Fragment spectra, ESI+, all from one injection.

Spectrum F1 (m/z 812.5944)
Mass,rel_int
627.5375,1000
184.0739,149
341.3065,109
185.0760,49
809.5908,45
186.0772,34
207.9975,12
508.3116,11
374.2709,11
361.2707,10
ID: No annotation. RT 381 s.

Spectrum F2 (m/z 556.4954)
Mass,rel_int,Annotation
521.4578,1000,C33H61O4+ (loss of H2O + NH3)
339.2901,592,C21H39O3+
257.2112,443,C15H29O3+
556.4949,218,C33H66NO5+ (precursor)
311.2583,112,C19H35O3+
285.2426,107,C17H33O3+
539.4720,74,
283.2270,38,
313.2742,34,
183.1743,19,
ID: Level 3: DG 12:0_18:1 | C33H62O5 | [M+NH4]+. RT 411 s.

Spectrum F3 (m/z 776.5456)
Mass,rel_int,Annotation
591.5342,1000,C38H71O4+
184.0732,701,
758.5733,579,
776.5476,342,C41H79NO10P+ (precursor)
125.0002,152,
575.5072,144,
478.3316,72,C24H49NO6P+
166.0616,43,
496.3419,43,C24H51NO7P+
265.2583,42,
ID: Level 3: PS 35:1 | C41H78NO10P | [M+H]+. RT 371 s.

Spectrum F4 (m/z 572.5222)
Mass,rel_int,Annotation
537.4865,1000,C34H65O4+ (loss of H2O + NH3)
313.2744,358,C19H37O3+
299.2589,321,C18H35O3+
327.2916,79,C20H39O3+
555.4929,55,
285.2412,40,
239.2405,21,
555.4216,16,
95.0867,16,
ID: Tentative composition C34H70NO5+. RT 453 s.

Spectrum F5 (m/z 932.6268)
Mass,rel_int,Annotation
655.5638,1000,C43H75O4+
915.6016,336,C49H88O13P+ (loss of NH3)
184.0726,293,C5H15NO4P+
932.6219,205,C49H91NO13P+ (precursor)
599.4916,148,C35H67O7+
897.6902,141,
834.6047,117,
879.6819,60,
655.6299,52,
587.4859,49,C34H67O7+
ID: Level 4: C49H91NO13P+. RT 379 s.

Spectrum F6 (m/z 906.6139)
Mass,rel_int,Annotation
629.5535,1000,C41H73O4+
889.5881,169,C47H86O13P+ (loss of NH3)
906.6006,141,C47H89NO13P+ (precursor)
628.5356,27,
184.0736,26,
341.3107,25,
871.6661,23,
577.4456,20,
856.5815,20,
627.5473,17,
ID: Fragments are those of a phosphatidylinositol. Mass fits PI 38:3, C47H85O13P, as [M+NH4]+. RT 367 s.

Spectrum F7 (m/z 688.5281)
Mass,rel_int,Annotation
688.5298,1000,C38H75NO7P+ (precursor)
299.2578,259,C18H35O3+
325.2750,191,C20H37O3+
547.5060,167,C36H67O3+
339.2856,157,
390.2761,141,C20H41NO4P+
313.2794,134,
378.2809,132,C26H36NO+
311.2602,127,C19H35O3+
364.2513,70,C21H34NO4+
ID: Likely formula C38H74NO7P ([M+H]+, ion C38H75NO7P+). Likely class: Glycerophospholipids. Estimated probability 0.96. RT 411 s.

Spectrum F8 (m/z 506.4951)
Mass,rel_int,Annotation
506.4956,1000,C33H64NO2+ (precursor)
250.2539,740,C17H32N+
268.2627,192,C17H34NO+
264.2732,117,
236.2316,99,
238.2573,87,
282.2779,40,C18H36NO+
135.1175,9,
ID: Likely formula C33H65NO3 ([M+H-H2O]+, ion C33H64NO2+). Estimated probability 0.99. RT 392 s.

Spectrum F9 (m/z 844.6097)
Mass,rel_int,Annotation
659.5972,1000,C43H79O4+
844.6151,624,C46H87NO10P+ (precursor)
184.0745,256,
601.5249,65,
657.5698,41,C39H77O7+
610.5948,36,
786.6088,36,
125.0013,30,
352.2881,30,
826.6538,28,
ID: [M+H]+ of PS 40:2, C46H86NO10P (rule-based lipid annotation). Only the total of carbons and double bonds is known. RT 434 s.

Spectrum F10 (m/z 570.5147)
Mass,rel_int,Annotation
535.4732,1000,C34H63O4+ (loss of H2O + NH3)
264.2667,808,
570.5076,434,C34H68NO5+ (precursor)
339.2897,415,C21H39O3+
271.2259,277,C16H31O3+
299.2584,230,C18H35O3+
311.2666,150,
285.2495,134,
553.4757,112,
252.2670,107,
ID: Likely formula C34H64O5 ([M+NH4]+, ion C34H68NO5+). Likely class: Glycerolipids. Estimated probability 0.92. RT 425 s.

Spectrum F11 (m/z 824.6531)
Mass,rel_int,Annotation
824.6525,1000,C48H91NO7P+ (precursor)
184.0742,197,C5H15NO4P+
683.5900,106,
765.5474,17,
682.5908,13,C41H81NO4P+
822.0359,9,
641.5522,8,C42H73O4+
681.5857,7,
ID: Level 3: PC O-40:4 | C48H90NO7P | [M+H]+. RT 452 s.

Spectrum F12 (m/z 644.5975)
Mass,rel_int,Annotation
644.5977,1000,C42H78NO3+ (precursor)
626.5899,352,C42H76NO2+ (loss of H2O)
264.2694,269,C18H34N+
262.2535,86,C18H32N+
614.5875,83,C41H76NO2+ (loss of CH2O)
282.2799,56,C18H36NO+
252.2713,48,
250.2545,27,C17H32N+
523.4801,26,
280.2607,17,
ID: Formula only (level 4): ion C42H78NO3+; adduct uncertain. RT 440 s.

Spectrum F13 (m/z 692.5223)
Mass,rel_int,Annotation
551.5048,1000,C35H67O4+
692.5151,147,
615.5005,49,
184.0720,42,
337.2759,38,
239.2403,16,
151.1115,13,
ID: Level 3: PE 32:0 | C37H74NO8P | [M+H]+. RT 393 s.

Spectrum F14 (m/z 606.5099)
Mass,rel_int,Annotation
337.2750,1000,C21H37O3+
606.5088,952,C37H68NO5+ (precursor)
571.4734,642,C37H63O4+ (loss of H2O + NH3)
589.4839,594,C37H65O5+ (loss of NH3)
309.2433,512,C19H33O3+
311.2582,85,C19H35O3+
335.2600,74,C21H35O3+
263.2353,44,
339.2899,44,C21H39O3+
497.4367,44,C34H57O2+
ID: diacylglycerol; DG 16:2_18:2; C37H64O5; [M+NH4]+. RT 405 s.

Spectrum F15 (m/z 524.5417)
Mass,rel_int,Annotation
524.5392,1000,C34H70NO2+ (precursor)
268.3005,776,C18H38N+
506.5291,507,C34H68NO+ (loss of H2O)
256.2641,204,C16H34NO+
286.3093,89,C18H40NO+
71.0878,21,
95.0868,18,
57.0734,15,
85.1032,15,
97.1016,15,
ID: Likely formula C34H69NO2 ([M+H]+, ion C34H70NO2+). Estimated probability 0.98. RT 445 s.
Candidates for C34H69NO2 [M+H]+, with the chance of each: N-[(2S,3R)-3-hydroxyoctadecan-2-yl]hexadecanamide, CCCCCCCCCCCCCCCC(=O)NC(C)C(O)CCCCCCCCCCCCCCC: 30%; none of these: 70%

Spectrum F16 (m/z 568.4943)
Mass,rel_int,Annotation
533.4564,1000,C34H61O4+ (loss of H2O + NH3)
337.2740,378,C21H37O3+
568.4957,312,C34H66NO5+ (precursor)
271.2277,255,C16H31O3+
550.5389,213,
264.2695,137,C18H34N+
533.4811,93,
263.2367,57,C18H31O+
197.1974,57,
309.2392,53,
ID: Head-group and chain ions give diacylglycerol: DG 13:0_18:2, C34H62O5, [M+NH4]+. RT 405 s.

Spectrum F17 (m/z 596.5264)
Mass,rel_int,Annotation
561.4879,1000,C36H65O4+ (loss of H2O + NH3)
264.2694,176,C18H34N+
596.5196,126,C36H70NO5+ (precursor)
299.2579,119,C18H35O3+
337.2746,118,C21H37O3+
339.2906,90,C21H39O3+
282.2805,33,
252.2677,28,
579.5002,19,
263.2387,18,
ID: Tentative composition C36H70NO5+. RT 443 s.

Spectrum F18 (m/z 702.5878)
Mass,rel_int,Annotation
540.5391,1000,C34H70NO3+
522.5235,905,C34H68NO2+
702.5928,805,C40H80NO8+ (precursor)
284.2998,130,
266.2805,81,
504.5092,70,
256.2666,60,
339.2922,46,
184.0700,38,
256.2763,20,
ID: Level 3: C40H79NO8 | [M+H]+ | HexCer 34:0;O2 or isomer. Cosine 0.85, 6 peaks. RT 383 s.

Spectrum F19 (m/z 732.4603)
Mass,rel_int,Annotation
184.0738,1000,C5H15NO4P+
185.0765,174,
125.0000,35,
714.6021,34,
730.2907,29,
86.0980,15,
ID: Precursor ion composition C41H67NO8P+; no structure assigned. RT 388 s.

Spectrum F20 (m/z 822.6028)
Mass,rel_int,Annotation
681.5829,1000,C45H77O4+
184.0738,406,C5H15NO4P+
577.5178,16,
820.0501,15,
ID: Composition C47H85NO8P+; not identified further. Likely class: Glycerophospholipids. Estimated probability 0.96. RT 442 s.

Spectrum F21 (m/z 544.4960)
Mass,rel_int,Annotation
509.4565,1000,C32H61O4+ (loss of H2O + NH3)
285.2426,313,C17H33O3+
544.4930,245,C32H66NO5+ (precursor)
299.2566,208,
313.2734,175,C19H37O3+
271.2271,170,C16H31O3+
257.2150,53,
327.2858,39,
211.2078,29,
527.4803,25,
ID: Fragments are those of a diacylglycerol. Mass fits DG 29:0, C32H62O5, as [M+NH4]+. RT 423 s.

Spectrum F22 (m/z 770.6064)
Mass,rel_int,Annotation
770.6041,1000,C44H85NO7P+ (precursor)
629.5422,511,
184.0735,261,C5H15NO4P+
628.5379,59,
627.5364,54,C41H71O4+
361.2762,13,
390.2775,9,
768.1466,7,
292.2991,6,
ID: Lipid: PC O-36:3 (C44H84NO7P, [M+H]+). RT 406 s.

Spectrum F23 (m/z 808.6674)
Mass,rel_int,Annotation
790.6588,1000,C48H88NO7+ (loss of H2O)
628.6038,489,C42H78NO2+
808.6640,413,C48H90NO8+ (precursor)
264.2697,155,C18H34N+
610.5966,146,C42H76NO+
262.2537,118,C18H32N+
184.0735,92,
749.5112,69,
646.6145,59,C42H80NO3+
667.5665,47,
ID: Likely formula C48H89NO8 ([M+H]+, ion C48H90NO8+). Likely class: Sphingolipids. Estimated probability 0.98. RT 452 s.

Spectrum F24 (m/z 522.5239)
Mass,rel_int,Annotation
522.5243,1000,C34H68NO2+ (precursor)
266.2845,240,C18H36N+
504.5131,141,C34H66NO+ (loss of H2O)
256.2637,122,C16H34NO+
284.2971,68,C18H38NO+
165.0921,20,
67.0542,10,C5H7+
267.3312,5,
ID: Composition C34H68NO2+; not identified further. Estimated probability 1.00. RT 423 s.

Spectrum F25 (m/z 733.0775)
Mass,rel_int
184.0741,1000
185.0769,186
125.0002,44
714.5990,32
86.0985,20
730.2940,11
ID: Unknown. RT 390 s.

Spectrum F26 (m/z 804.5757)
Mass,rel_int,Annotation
746.6072,1000,
804.5815,376,C43H83NO10P+ (precursor)
619.5682,351,C40H75O4+
184.0730,198,
605.5494,171,C39H73O4+
507.3713,41,C30H51O6+
605.5896,38,
786.6344,37,
769.6309,33,
769.5975,30,
ID: PS 37:1, C43H82NO10P, [M+H]+; phosphatidylserine by its class-specific fragments. RT 419 s.

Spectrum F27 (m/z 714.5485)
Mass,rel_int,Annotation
714.5452,1000,C40H77NO7P+ (precursor)
337.2753,303,C21H37O3+
339.2906,292,C21H39O3+
573.5226,206,C38H69O3+
378.2802,175,
376.2607,101,C19H39NO4P+
325.2781,85,C23H35N+•
390.2818,78,C27H36NO+
551.5076,70,
460.2869,64,
ID: Likely formula C40H76NO7P ([M+H]+, ion C40H77NO7P+). Likely class: Glycerophospholipids. Estimated probability 0.96. RT 418 s.

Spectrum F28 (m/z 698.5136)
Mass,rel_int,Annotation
698.5088,1000,C39H73NO7P+ (precursor)
557.4913,257,C37H65O3+
311.2558,244,
313.2728,159,C19H37O3+
309.2422,153,C19H33O3+
335.2591,94,C21H35O3+
364.2609,89,C18H39NO4P+
337.2656,86,
549.4842,78,
388.2608,59,C20H39NO4P+
ID: Likely formula C39H72NO7P ([M+H]+, ion C39H73NO7P+). Likely class: Glycerophospholipids. Estimated probability 0.93. RT 378 s.

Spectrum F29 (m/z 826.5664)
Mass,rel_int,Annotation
826.5625,1000,C45H81NO10P+ (precursor)
641.5510,873,C42H73O4+
627.5362,602,C41H71O4+
341.3049,63,C21H41O3+
766.5752,51,
355.3179,47,
184.0730,31,
654.5631,29,
768.5791,18,
739.4544,16,
ID: [M+H]+ of PS 39:4, C45H80NO10P (rule-based lipid annotation). RT 377 s.

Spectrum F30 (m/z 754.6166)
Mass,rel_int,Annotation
613.5561,1000,C41H73O3+
362.2786,260,
363.2817,171,
393.2963,166,
361.2740,155,C23H37O3+
392.2930,102,
394.2989,86,
574.5560,37,
736.5626,27,
390.3092,24,
ID: Composition C44H84NO8+; not identified further. Estimated probability 0.92. RT 431 s.

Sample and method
Species named by the depositors: Homo sapiens/Rattus norvegicus
Study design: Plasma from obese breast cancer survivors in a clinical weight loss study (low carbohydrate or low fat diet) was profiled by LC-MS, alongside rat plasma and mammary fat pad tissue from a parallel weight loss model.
This injection: method: QTOF positive mode
Dataset: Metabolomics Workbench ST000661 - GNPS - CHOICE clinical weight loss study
